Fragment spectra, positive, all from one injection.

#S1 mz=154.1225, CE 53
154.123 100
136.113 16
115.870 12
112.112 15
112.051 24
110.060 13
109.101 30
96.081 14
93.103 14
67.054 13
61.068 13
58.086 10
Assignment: Composition C9H16NO+; not identified further. Estimated probability 0.99. It comes off at 3.7 min.
Structure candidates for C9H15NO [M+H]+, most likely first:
- 0.28 Pseudopelletierine, CN1C2CCCC1CC(=O)C2
- 0.72 something else
Peaks:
- m/z 154.123 C9H16NO+ precursor
- m/z 136.113 C9H14N+ (loss of H2O)
- m/z 112.112 C7H14N+ (loss of C2H2O)
- m/z 110.060 C6H8NO+ (loss of C3H8)
- m/z 109.101 C8H13+ (loss of CH3NO)
- m/z 96.081 C6H10N+ (loss of C3H6O)
- m/z 67.054 C5H7+ (loss of C4H9NO)

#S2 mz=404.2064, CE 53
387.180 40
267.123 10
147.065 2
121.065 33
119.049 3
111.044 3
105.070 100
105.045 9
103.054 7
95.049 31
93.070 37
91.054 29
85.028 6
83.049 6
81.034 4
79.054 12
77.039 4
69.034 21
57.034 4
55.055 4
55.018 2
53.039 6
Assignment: C22H30NO6+; most likely C22H26O6 as [M+NH4]+. No structure assigned. Estimated probability 0.94. It comes off at 1.0 min.
Structure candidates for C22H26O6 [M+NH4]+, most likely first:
- 0.47 Cc1ccc(C2OC3COC(c4ccc(C)cc4)OC3C(C(O)CO)O2)cc1
- 0.06 Cc1cccc(C2OC3COC(c4cccc(C)c4)OC3C(C(O)CO)O2)c1
- 0.05 Cc1ccccc1C1OC2COC(c3ccccc3C)OC2C(C(O)CO)O1
- 0.04 Cc1ccc(C2OCC(C3OC(c4ccc(C)cc4)OC3C(O)CO)O2)cc1
- 0.38 something else
Peaks:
- m/z 387.180 C22H27O6+ (loss of NH3)
- m/z 267.123 C14H19O5+ (loss of C8H11NO)
- m/z 121.065 C8H9O+
- m/z 105.070 C8H9+
- m/z 103.054 C8H7+
- m/z 95.049 C6H7O+
- m/z 93.070 C7H9+
- m/z 91.054 C7H7+
- m/z 85.028 C4H5O2+
- m/z 83.049 C5H7O+
- m/z 79.054 C6H7+
- m/z 77.039 C6H5+
- m/z 69.034 C4H5O+
- m/z 57.034 C3H5O+
- m/z 53.039 C4H5+

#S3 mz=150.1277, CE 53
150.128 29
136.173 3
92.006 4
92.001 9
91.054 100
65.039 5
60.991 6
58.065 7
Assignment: Composition C10H16N+; not identified further. Estimated probability 1.00. It comes off at 4.8 min.
Structure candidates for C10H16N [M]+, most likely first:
- 0.30 Benzyltrimethylammonium, C[N+](C)(C)Cc1ccccc1
- 0.70 something else
Peaks:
- m/z 150.128 C10H16N+ precursor
- m/z 91.054 C7H7+ (loss of C3H9N)
- m/z 65.039 C5H5+ (loss of C5H11N)
- m/z 58.065 C3H8N+ (loss of C7H8)

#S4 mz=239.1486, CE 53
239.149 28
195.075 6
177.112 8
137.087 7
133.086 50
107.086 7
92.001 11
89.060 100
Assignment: Composition C10H23O6+; not identified further. Estimated probability 1.00. It comes off at 1.5 min.
Peaks:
- m/z 239.149 C10H23O6+ precursor
- m/z 177.112 C8H17O4+ (loss of C2H6O2)
- m/z 133.086 C6H13O3+ (loss of C4H10O3)
- m/z 107.086 C8H11+ (loss of C2H12O6)
- m/z 89.060 C4H9O2+ (loss of C6H14O4)

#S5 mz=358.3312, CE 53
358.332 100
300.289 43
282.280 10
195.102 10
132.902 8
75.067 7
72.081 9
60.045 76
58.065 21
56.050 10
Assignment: Composition C21H44NO3+; not identified further. Estimated probability 0.98. It comes off at 4.8 min.
Structure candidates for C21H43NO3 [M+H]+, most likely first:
- 0.07 CCCCCCCCCCCCCCC1OC(C)(C)OC1C(N)CO
- 0.06 CCCCCCCCCCCCCCC(O)C1OC(C)(C)OCC1N
- 0.87 something else
Peaks:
- m/z 358.332 C21H44NO3+ precursor
- m/z 300.289 C18H38NO2+ (loss of C3H6O)
- m/z 282.280 C18H36NO+ (loss of C3H8O2)
- m/z 72.081 C4H10N+
- m/z 60.045 C2H6NO+
- m/z 58.065 C3H8N+
- m/z 56.050 C3H6N+

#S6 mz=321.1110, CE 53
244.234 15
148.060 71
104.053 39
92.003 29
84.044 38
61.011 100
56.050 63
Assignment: C12H21N2O6S+; most likely C12H20N2O6S as [M+H]+. No structure assigned. Estimated probability 0.93. It comes off at 2.6 min.
Structure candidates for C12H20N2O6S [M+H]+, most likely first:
- 0.23 CSCCC(NC(C)=O)C(=O)NC(CCC(=O)O)C(=O)O (in silico)
- 0.77 something else
Peaks:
- m/z 148.060 C5H10NO4+ (loss of C7H11NO2S)
- m/z 104.053 C4H10NS+
- m/z 84.044 C4H6NO+
- m/z 61.011 C2H5S+
- m/z 56.050 C3H6N+

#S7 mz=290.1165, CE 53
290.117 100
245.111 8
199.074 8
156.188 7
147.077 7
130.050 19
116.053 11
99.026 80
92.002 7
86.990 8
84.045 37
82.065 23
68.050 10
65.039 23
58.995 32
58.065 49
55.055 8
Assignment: Level 4: C11H19N3O4S | [M+H]+. It comes off at 2.9 min.
Peaks:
- m/z 290.117 C11H20N3O4S+ precursor
- m/z 199.074 C5H15N2O4S+ (loss of C6H5N)
- m/z 147.077 C5H11N2O3+ (loss of C6H9NOS)
- m/z 130.050 C5H8NO3+ (loss of C6H12N2OS)
- m/z 116.053 C5H10NS+ (loss of C6H10N2O4)
- m/z 99.026 C5H7S+ (loss of C6H13N3O4)
- m/z 86.990 C3H3OS+
- m/z 84.045 C4H6NO+
- m/z 82.065 C5H8N+
- m/z 68.050 C4H6N+
- m/z 65.039 C5H5+
- m/z 58.995 C2H3S+
- m/z 58.065 C3H8N+
- m/z 55.055 C4H7+

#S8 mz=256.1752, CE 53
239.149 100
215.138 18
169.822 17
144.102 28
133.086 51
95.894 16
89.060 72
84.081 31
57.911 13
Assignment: Composition C10H26NO6+; not identified further. Estimated probability 0.99. It comes off at 1.1 min.
Peaks:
- m/z 239.149 C10H23O6+ (loss of NH3)
- m/z 133.086 C6H13O3+ (loss of C4H13NO3)
- m/z 89.060 C4H9O2+ (loss of C6H17NO4)

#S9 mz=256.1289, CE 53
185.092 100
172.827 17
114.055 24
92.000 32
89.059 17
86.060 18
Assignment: Tentative composition C11H18N3O4+. May be an in-source fragment. Estimated probability 0.79. It comes off at 2.5 min.
Peaks:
- m/z 185.092 C8H13N2O3+ (loss of C3H5NO)
- m/z 114.055 C5H8NO2+ (loss of C6H10N2O2)
- m/z 92.000 C4N2O+•
- m/z 89.059 C4H9O2+ (loss of C7H9N3O2)
- m/z 86.060 C4H8NO+ (loss of C7H10N2O3)

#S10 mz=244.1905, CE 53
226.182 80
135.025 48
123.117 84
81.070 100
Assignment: Composition C13H26NO3+; not identified further. Estimated probability 0.95. It comes off at 1.3 min.
Peaks:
- m/z 123.117 C9H15+ (loss of C4H11NO3)
- m/z 81.070 C6H9+ (loss of C7H17NO3)

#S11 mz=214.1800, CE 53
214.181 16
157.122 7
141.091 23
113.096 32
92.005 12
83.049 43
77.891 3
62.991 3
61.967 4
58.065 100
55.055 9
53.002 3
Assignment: C12H24NO2+; most likely C12H23NO2 as [M+H]+. No structure assigned. Estimated probability 0.91. It comes off at 5.2 min.
Peaks:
- m/z 214.181 C12H24NO2+ precursor
- m/z 157.122 C9H17O2+ (loss of C3H7N)
- m/z 141.091 C8H13O2+ (loss of C4H11N)
- m/z 113.096 C7H13O+ (loss of C5H11NO)
- m/z 83.049 C5H7O+ (loss of C7H17NO)
- m/z 58.065 C3H8N+ (loss of C9H16O2)
- m/z 55.055 C4H7+ (loss of C8H17NO2)

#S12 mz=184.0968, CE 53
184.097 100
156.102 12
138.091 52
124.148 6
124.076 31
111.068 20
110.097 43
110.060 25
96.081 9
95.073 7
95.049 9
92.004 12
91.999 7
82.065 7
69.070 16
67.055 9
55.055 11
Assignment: Composition C9H14NO3+; not identified further. Estimated probability 0.99. It comes off at 1.8 min.
Peaks:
- m/z 184.097 C9H14NO3+ precursor
- m/z 156.102 C8H14NO2+ (loss of CO)
- m/z 138.091 C8H12NO+ (loss of CH2O2)
- m/z 124.076 C7H10NO+ (loss of C2H4O2)
- m/z 110.097 C7H12N+ (loss of C2H2O3)
- m/z 110.060 C6H8NO+ (loss of C3H6O2)
- m/z 96.081 C6H10N+ (loss of C3H4O3)
- m/z 95.049 C6H7O+ (loss of C3H7NO2)
- m/z 82.065 C5H8N+ (loss of C4H6O3)
- m/z 69.070 C5H9+ (loss of C4H5NO3)
- m/z 67.055 C5H7+ (loss of C4H7NO3)
- m/z 55.055 C4H7+ (loss of C5H7NO3)

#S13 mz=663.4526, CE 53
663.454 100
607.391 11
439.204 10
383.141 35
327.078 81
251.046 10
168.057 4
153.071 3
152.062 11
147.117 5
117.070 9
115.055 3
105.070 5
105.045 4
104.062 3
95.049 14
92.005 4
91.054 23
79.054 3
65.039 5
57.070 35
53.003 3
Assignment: Composition C42H64O4P+; not identified further. Estimated probability 0.92. It comes off at 0.9 min.
Peaks:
- m/z 663.454 C42H64O4P+ precursor
- m/z 607.391 C38H56O4P+ (loss of C4H8)
- m/z 439.204 C26H32O4P+
- m/z 383.141 C22H24O4P+
- m/z 327.078 C18H16O4P+
- m/z 251.046 C12H12O4P+
- m/z 152.062 C12H8+•
- m/z 147.117 C11H15+
- m/z 117.070 C9H9+
- m/z 105.070 C8H9+
- m/z 95.049 C6H7O+
- m/z 91.054 C7H7+
- m/z 79.054 C6H7+
- m/z 65.039 C5H5+
- m/z 57.070 C4H9+

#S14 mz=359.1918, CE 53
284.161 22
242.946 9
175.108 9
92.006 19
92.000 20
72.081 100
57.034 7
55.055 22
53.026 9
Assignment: C15H27N4O6+; most likely C15H26N4O6 as [M+H]+. No structure assigned. Estimated probability 0.93. It comes off at 2.5 min.
Structure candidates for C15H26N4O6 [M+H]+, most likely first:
- 0.20 CC(=O)NC(C)C(=O)NC(C)C(=O)NC(C(=O)NCC(=O)O)C(C)C (in silico)
- 0.80 something else
Peaks:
- m/z 284.161 C13H22N3O4+ (loss of C2H5NO2)
- m/z 175.108 C7H15N2O3+ (loss of C8H12N2O3)
- m/z 92.000 C4N2O+•
- m/z 72.081 C4H10N+
- m/z 57.034 C3H5O+
- m/z 55.055 C4H7+

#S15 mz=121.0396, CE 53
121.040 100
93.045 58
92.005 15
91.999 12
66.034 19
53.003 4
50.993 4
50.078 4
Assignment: Composition C6H5N2O+; not identified further. Estimated probability 0.99. It comes off at 1.7 min.
Peaks:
- m/z 121.040 C6H5N2O+ precursor
- m/z 93.045 C5H5N2+ (loss of CO)
- m/z 66.034 C4H4N+ (loss of C2HNO)
- m/z 53.003 C3HO+ (loss of C3H4N2)

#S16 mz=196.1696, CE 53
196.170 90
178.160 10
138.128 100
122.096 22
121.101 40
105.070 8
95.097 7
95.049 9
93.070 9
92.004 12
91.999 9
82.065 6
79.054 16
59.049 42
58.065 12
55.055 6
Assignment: Composition C12H22NO+; not identified further. Estimated probability 0.99. It comes off at 4.7 min.
Peaks:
- m/z 196.170 C12H22NO+ precursor
- m/z 178.160 C12H20N+ (loss of H2O)
- m/z 138.128 C9H16N+ (loss of C3H6O)
- m/z 122.096 C8H12N+ (loss of C4H10O)
- m/z 121.101 C9H13+ (loss of C3H9NO)
- m/z 105.070 C8H9+ (loss of C4H13NO)
- m/z 95.049 C6H7O+ (loss of C6H15N)
- m/z 93.070 C7H9+ (loss of C5H13NO)
- m/z 82.065 C5H8N+ (loss of C7H14O)
- m/z 79.054 C6H7+ (loss of C6H15NO)
- m/z 59.049 C3H7O+ (loss of C9H15N)
- m/z 58.065 C3H8N+ (loss of C9H14O)
- m/z 55.055 C4H7+ (loss of C8H15NO)

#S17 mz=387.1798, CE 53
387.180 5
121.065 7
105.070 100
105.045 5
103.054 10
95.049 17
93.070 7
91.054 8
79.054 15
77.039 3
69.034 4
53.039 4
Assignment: C22H27O6+; most likely C22H26O6 as [M+H]+. No structure assigned. Estimated probability 0.97. It comes off at 1.0 min.
Structure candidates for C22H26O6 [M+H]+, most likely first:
- 0.46 Cc1ccc(C2OC3COC(c4ccc(C)cc4)OC3C(C(O)CO)O2)cc1
- 0.05 Cc1ccccc1C1(C)OC2COC(c3ccccc3)OC2C(C(O)CO)O1
- 0.04 Cc1ccc(C2OCC(C3OC(c4ccc(C)cc4)OC3C(O)CO)O2)cc1
- 0.03 Cc1ccc(C2OCC(C(O)C(O)C3COC(c4ccc(C)cc4)O3)O2)cc1
- 0.03 Cc1ccc(COC2OC3COC(c4ccc(C)cc4)OC3C(O)C2O)cc1
- 0.39 something else
Peaks:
- m/z 387.180 C22H27O6+ precursor
- m/z 121.065 C8H9O+
- m/z 105.070 C8H9+
- m/z 103.054 C8H7+
- m/z 95.049 C6H7O+
- m/z 93.070 C7H9+
- m/z 91.054 C7H7+
- m/z 79.054 C6H7+
- m/z 69.034 C4H5O+

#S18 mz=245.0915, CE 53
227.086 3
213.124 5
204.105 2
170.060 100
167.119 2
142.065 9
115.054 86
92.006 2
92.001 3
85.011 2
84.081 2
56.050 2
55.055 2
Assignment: C13H13N2O3+; most likely C13H12N2O3 as [M+H]+. No structure assigned. Estimated probability 0.94. It comes off at 1.9 min.
Structure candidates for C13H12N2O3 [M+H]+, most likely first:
- 0.21 2-[3-(1H-indol-2-yl)prop-2-enoylamino]acetic acid, O=C(O)CNC(=O)C=Cc1cc2ccccc2[nH]1
- 0.18 Indolyl-3-acryloylglycine, O=C(O)CNC(=O)C=Cc1c[nH]c2ccccc12
- 0.61 something else
Peaks:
- m/z 170.060 C11H8NO+ (loss of C2H5NO2)
- m/z 142.065 C10H8N+ (loss of C3H5NO3)
- m/z 115.054 C9H7+ (loss of C4H6N2O3)

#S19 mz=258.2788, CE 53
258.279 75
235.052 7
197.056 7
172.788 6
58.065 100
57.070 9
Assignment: Composition C16H36NO+; not identified further. Estimated probability 0.99. It comes off at 3.7 min.
Peaks:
- m/z 258.279 C16H36NO+ precursor
- m/z 58.065 C3H8N+
- m/z 57.070 C4H9+

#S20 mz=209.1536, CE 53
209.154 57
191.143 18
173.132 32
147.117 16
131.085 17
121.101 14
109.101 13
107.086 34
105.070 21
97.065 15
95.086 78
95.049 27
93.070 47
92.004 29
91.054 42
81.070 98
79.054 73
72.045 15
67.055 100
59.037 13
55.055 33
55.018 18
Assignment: Composition C13H21O2+; not identified further. Estimated probability 1.00. It comes off at 0.9 min.
Peaks:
- m/z 209.154 C13H21O2+ precursor
- m/z 191.143 C13H19O+ (loss of H2O)
- m/z 173.132 C13H17+ (loss of 2 H2O)
- m/z 147.117 C11H15+ (loss of C2H6O2)
- m/z 131.085 C10H11+ (loss of C3H10O2)
- m/z 121.101 C9H13+ (loss of C4H8O2)
- m/z 109.101 C8H13+ (loss of C5H8O2)
- m/z 107.086 C8H11+ (loss of C5H10O2)
- m/z 105.070 C8H9+ (loss of C5H12O2)
- m/z 97.065 C6H9O+ (loss of C7H12O)
- m/z 95.086 C7H11+ (loss of C6H10O2)
- m/z 95.049 C6H7O+ (loss of C7H14O)
- m/z 93.070 C7H9+ (loss of C6H12O2)
- m/z 91.054 C7H7+ (loss of C6H14O2)
- m/z 81.070 C6H9+ (loss of C7H12O2)
- m/z 79.054 C6H7+ (loss of C7H14O2)
- m/z 67.055 C5H7+ (loss of C8H14O2)
- m/z 55.055 C4H7+ (loss of C9H14O2)
- m/z 55.018 C3H3O+ (loss of C10H18O)

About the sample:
Acquired on: Thermo Q Exactive Orbitrap
Run type: pooled QC
Run details: sample source: Quality Control; chromatography: HILIC; Merck SeQuant ZIC-HILIC (150 x 2.1 mm, 5 µm); material: Duodenum
Data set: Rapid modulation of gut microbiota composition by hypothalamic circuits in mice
